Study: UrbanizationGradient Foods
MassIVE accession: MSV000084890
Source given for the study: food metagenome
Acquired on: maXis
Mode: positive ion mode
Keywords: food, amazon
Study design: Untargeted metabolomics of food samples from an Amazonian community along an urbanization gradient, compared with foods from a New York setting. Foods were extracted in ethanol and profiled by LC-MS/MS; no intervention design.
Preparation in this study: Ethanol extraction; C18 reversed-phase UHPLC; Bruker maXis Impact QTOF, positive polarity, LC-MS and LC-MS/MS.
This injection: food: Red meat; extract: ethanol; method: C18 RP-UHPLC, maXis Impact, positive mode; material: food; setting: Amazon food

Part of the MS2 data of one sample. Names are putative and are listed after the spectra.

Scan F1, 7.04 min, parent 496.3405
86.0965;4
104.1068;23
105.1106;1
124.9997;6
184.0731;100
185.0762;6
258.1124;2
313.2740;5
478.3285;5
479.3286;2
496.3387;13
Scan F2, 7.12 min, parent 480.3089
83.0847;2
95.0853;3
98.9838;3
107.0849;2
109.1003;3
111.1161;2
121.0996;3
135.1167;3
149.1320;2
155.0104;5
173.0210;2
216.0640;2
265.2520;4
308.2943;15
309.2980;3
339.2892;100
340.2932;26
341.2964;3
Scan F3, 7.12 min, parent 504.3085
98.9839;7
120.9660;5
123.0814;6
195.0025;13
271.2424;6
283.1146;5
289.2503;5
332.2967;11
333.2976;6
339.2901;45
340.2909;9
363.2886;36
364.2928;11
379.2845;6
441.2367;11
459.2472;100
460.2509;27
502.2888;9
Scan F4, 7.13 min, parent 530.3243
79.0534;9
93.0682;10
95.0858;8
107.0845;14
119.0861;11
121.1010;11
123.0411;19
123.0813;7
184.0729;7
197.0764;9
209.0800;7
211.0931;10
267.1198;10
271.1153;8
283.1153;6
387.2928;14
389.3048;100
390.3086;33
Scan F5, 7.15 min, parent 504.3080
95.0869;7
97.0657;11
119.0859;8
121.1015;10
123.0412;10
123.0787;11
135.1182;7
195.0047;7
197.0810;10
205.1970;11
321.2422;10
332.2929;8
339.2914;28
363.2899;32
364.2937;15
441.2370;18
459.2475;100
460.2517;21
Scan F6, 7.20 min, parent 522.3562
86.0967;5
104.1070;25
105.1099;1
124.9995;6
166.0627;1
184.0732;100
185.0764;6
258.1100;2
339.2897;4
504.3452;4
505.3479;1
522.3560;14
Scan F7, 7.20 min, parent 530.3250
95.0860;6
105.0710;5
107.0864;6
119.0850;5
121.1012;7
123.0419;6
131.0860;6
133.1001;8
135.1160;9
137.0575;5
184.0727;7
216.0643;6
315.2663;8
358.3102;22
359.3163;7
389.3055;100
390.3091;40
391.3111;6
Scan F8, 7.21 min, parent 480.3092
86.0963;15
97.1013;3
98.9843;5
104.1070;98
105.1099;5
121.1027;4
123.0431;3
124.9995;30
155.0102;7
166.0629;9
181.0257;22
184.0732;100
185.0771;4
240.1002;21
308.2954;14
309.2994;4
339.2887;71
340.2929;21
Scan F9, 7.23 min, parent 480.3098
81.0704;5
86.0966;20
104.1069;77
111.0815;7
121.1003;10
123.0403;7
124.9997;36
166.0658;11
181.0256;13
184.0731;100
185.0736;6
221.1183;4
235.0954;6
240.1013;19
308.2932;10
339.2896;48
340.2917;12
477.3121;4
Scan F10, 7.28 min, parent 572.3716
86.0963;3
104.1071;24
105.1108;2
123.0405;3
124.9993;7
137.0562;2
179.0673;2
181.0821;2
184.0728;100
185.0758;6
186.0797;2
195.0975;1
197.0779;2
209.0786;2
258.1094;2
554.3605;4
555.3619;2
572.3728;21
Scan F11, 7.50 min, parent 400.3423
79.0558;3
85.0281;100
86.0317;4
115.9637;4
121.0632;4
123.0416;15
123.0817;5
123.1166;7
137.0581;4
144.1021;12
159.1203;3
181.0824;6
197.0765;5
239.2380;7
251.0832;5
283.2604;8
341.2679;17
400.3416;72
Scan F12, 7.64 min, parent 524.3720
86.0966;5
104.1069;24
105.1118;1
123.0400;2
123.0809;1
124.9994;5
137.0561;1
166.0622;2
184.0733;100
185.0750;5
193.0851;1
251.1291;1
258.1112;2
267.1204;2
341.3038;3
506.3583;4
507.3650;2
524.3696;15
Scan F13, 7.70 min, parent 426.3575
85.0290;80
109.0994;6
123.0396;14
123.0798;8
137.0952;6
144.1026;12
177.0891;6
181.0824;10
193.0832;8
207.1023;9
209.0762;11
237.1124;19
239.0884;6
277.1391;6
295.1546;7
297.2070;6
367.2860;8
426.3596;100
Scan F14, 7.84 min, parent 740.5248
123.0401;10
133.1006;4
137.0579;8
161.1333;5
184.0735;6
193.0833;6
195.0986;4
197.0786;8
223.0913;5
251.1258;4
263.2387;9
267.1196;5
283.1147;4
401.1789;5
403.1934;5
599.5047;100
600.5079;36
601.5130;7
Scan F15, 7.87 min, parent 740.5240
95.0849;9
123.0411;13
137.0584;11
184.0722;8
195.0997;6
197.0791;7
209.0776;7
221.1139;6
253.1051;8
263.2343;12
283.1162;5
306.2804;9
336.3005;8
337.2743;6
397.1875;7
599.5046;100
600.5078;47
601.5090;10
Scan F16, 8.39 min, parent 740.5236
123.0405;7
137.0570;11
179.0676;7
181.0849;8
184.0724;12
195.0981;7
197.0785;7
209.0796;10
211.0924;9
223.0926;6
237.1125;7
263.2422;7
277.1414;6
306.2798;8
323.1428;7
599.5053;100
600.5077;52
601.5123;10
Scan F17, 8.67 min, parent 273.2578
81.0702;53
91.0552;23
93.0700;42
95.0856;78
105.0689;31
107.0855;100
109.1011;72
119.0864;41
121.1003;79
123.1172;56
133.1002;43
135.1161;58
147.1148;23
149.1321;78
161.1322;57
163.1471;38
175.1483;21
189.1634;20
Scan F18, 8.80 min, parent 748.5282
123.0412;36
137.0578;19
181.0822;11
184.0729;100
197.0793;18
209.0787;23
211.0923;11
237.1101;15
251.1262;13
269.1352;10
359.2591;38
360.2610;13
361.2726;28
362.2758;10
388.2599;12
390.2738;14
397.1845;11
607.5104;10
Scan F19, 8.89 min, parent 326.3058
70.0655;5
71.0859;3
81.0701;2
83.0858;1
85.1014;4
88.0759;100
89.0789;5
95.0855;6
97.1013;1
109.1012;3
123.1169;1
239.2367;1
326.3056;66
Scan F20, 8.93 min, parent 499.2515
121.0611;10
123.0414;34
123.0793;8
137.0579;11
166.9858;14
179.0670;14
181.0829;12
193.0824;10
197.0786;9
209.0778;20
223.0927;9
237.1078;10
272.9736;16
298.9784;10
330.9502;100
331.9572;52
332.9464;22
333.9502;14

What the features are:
F1 (496.3405): LPC 16:0, C24H50NO7P, [M+H]+; lysophosphatidylcholine by its class-specific fragments.
Assigned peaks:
- 86.0965 C5H12N+
- 104.1068 C5H14NO+
- 124.9997 C2H6O4P+
- 184.0731 C5H15NO4P+
- 313.2740 C19H37O3+ (loss of C5H14NO4P)
- 478.3285 C24H49NO6P+ (loss of H2O)
- 496.3387 precursor
F2 (480.3089): LPE 18:1, C23H46NO7P, [M+H]+; lysophosphatidylethanolamine by its class-specific fragments.
Assigned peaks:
- 155.0104 C3H8O5P+
- 265.2520 C18H33O+
- 308.2943 C20H38NO+ (loss of C3H9O6P)
- 339.2892 C21H39O3+ (loss of C2H8NO4P)
F3 (504.3085): LPE 20:3, C25H46NO7P, [M+H]+; lysophosphatidylethanolamine by its class-specific fragments.
Assigned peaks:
- 98.9839 H4O4P+
- 271.2424 C20H31+
- 339.2901 C21H39O3+ (loss of C4H8NO4P)
- 363.2886 C23H39O3+ (loss of C2H8NO4P)
- 379.2845 C23H39O4+ (loss of C2H8NO3P)
F4 (530.3243): Composition C27H49NO7P+; not identified further. Class: Glycerophospholipids.
Assigned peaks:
- 79.0534 C6H7+
- 95.0858 C7H11+
- 107.0845 C8H11+
- 119.0861 C9H11+
- 121.1010 C9H13+
- 184.0729 C5H15NO4P+
- 389.3048 C25H41O3+ (loss of C2H8NO4P)
F5 (504.3080): [M+H]+ of LPE 20:3, C25H46NO7P (rule-based lipid annotation).
Assigned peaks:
- 119.0859 C9H11+
- 121.1015 C9H13+
- 195.0047 C5H8O6P+
- 197.0810 C10H13O4+
- 321.2422 C20H33O3+ (loss of C5H14NO4P)
- 332.2929 C22H38NO+ (loss of C3H9O6P)
- 339.2914 C24H37N+•
- 363.2899 C23H39O3+ (loss of C2H8NO4P)
F6 (522.3562): Fragments are those of a lysophosphatidylcholine. Mass fits LPC 18:1, C26H52NO7P, as [M+H]+. Double-bond position and branching are not determined.
Assigned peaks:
- 86.0967 C5H12N+
- 104.1070 C5H14NO+
- 124.9995 C2H6O4P+
- 184.0732 C5H15NO4P+
- 504.3452 C26H51NO6P+ (loss of H2O)
- 522.3560 precursor
F7 (530.3250): Composition C27H49NO7P+; not identified further.
Assigned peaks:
- 95.0860 C7H11+
- 107.0864 C8H11+
- 119.0850 C9H11+
- 121.1012 C9H13+
- 131.0860 C10H11+
- 133.1001 C10H13+
- 135.1160 C10H15+
- 184.0727 C5H15NO4P+
- 216.0643 C12H10NO3+
- 315.2663 C22H35O+
- 358.3102 C24H40NO+ (loss of C3H9O6P)
- 389.3055 C25H41O3+ (loss of C2H8NO4P)
F8 (480.3092): Composition C23H47NO7P+; not identified further.
Assigned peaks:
- 86.0963 C5H12N+
- 98.9843 H4O4P+
- 104.1070 C5H14NO+
- 124.9995 C2H6O4P+
- 155.0102 C3H8O5P+
- 166.0629 C5H13NO3P+
- 181.0257 C5H10O5P+
- 184.0732 C5H15NO4P+
- 240.1002 C8H19NO5P+
- 308.2954 C20H38NO+ (loss of C3H9O6P)
- 339.2887 C21H39O3+ (loss of C2H8NO4P)
F9 (480.3098): Composition C23H47NO7P+; not identified further. Class: Glycerophospholipids.
Assigned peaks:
- 81.0704 C6H9+
- 86.0966 C5H12N+
- 104.1069 C5H14NO+
- 121.1003 C9H13+
- 124.9997 C2H6O4P+
- 166.0658 C12H8N+
- 181.0256 C5H10O5P+
- 184.0731 C5H15NO4P+
- 235.0954 C13H15O4+
- 308.2932 C20H38NO+ (loss of C3H9O6P)
- 339.2896 C21H39O3+ (loss of C2H8NO4P)
F10 (572.3716): [M+H]+ of LPC 22:4, C30H54NO7P (rule-based lipid annotation).
Assigned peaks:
- 104.1071 C5H14NO+
- 124.9993 C2H6O4P+
- 184.0728 C5H15NO4P+
- 554.3605 C30H53NO6P+ (loss of H2O)
- 572.3728 precursor
F11 (400.3423): Fragments are those of a acylcarnitine. Mass fits CAR 16:0, C23H45NO4, as [M+H]+.
Assigned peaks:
- 85.0281 C4H5O2+
- 123.1166 C9H15+
- 144.1021 C7H14NO2+
- 341.2679 C20H37O4+ (loss of C3H9N)
- 400.3416 precursor
F12 (524.3720): Level 3: LPC 18:0 | C26H54NO7P | [M+H]+.
Assigned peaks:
- 86.0966 C5H12N+
- 104.1069 C5H14NO+
- 124.9994 C2H6O4P+
- 184.0733 C5H15NO4P+
- 524.3696 precursor
F13 (426.3575): [M+H]+ of CAR 18:1, C25H47NO4 (rule-based lipid annotation). Double-bond position and branching are not determined.
Assigned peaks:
- 85.0290 C4H5O2+
- 123.0798 C8H11O+
- 137.0952 C9H13O+
- 144.1026 C7H14NO2+
- 207.1023 C12H15O3+
- 297.2070 C17H29O4+ (loss of C8H19N)
- 426.3596 precursor
F14 (740.5248): Composition C41H75NO8P+; not identified further. Class: Glycerophospholipids.
Assigned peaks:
- 133.1006 C10H13+
- 184.0735 C5H15NO4P+
- 599.5047 C39H67O4+ (loss of C2H8NO4P)
F15 (740.5240): Composition C41H75NO8P+; not identified further. Class: Glycerophospholipids.
Assigned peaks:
- 95.0849 C7H11+
- 184.0722 C5H15NO4P+
- 337.2743 C21H37O3+
- 599.5046 C39H67O4+ (loss of C2H8NO4P)
F16 (740.5236): Composition C41H75NO8P+; not identified further.
Assigned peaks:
- 181.0849 C10H13O3+
- 184.0724 C5H15NO4P+
- 306.2798 C20H36NO+
- 323.1428 C24H19O+
- 599.5053 C39H67O4+ (loss of C2H8NO4P)
- 600.5077 C35H71NO4P+ (loss of C6H4O4)
F17 (273.2578): Composition C20H33+; not identified further.
Assigned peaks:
- 81.0702 C6H9+ (loss of C14H24)
- 93.0700 C7H9+ (loss of C13H24)
- 95.0856 C7H11+ (loss of C13H22)
- 105.0689 C8H9+ (loss of C12H24)
- 107.0855 C8H11+ (loss of C12H22)
- 109.1011 C8H13+ (loss of C12H20)
- 121.1003 C9H13+ (loss of C11H20)
- 123.1172 C9H15+ (loss of C11H18)
- 133.1002 C10H13+ (loss of C10H20)
- 135.1161 C10H15+ (loss of C10H18)
- 149.1321 C11H17+ (loss of C9H16)
- 161.1322 C12H17+ (loss of C8H16)
- 163.1471 C12H19+ (loss of C8H14)
- 175.1483 C13H19+ (loss of C7H14)
- 189.1634 C14H21+ (loss of C6H12)
F18 (748.5282): Composition C43H75NO7P+; not identified further. Class: Glycerophospholipids.
Assigned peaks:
- 184.0729 C5H15NO4P+
- 251.1262 C14H19O4+
- 359.2591 C23H35O3+
- 361.2726 C23H37O3+
- 388.2599 C20H39NO4P+
- 607.5104 C41H67O3+ (loss of C2H8NO4P)
F19 (326.3058): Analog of Ala-C16:0 (CCCCCCCCCCCCCCCC(=O)NC(C)C(=O)O); mass difference -1.9793, +CH2 -O. Formula C20H39NO2, [M+H]+. The formula is firmer than the structure.
Assigned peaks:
- 81.0701 C6H9+
- 83.0858 C6H11+
- 85.1014 C6H13+
- 88.0759 C4H10NO+
- 95.0855 C7H11+
- 97.1013 C7H13+
- 109.1012 C8H13+
- 123.1169 C9H15+
- 239.2367 C16H31O+ (loss of C4H9NO)
- 326.3056 precursor
F20 (499.2515): Unassigned.
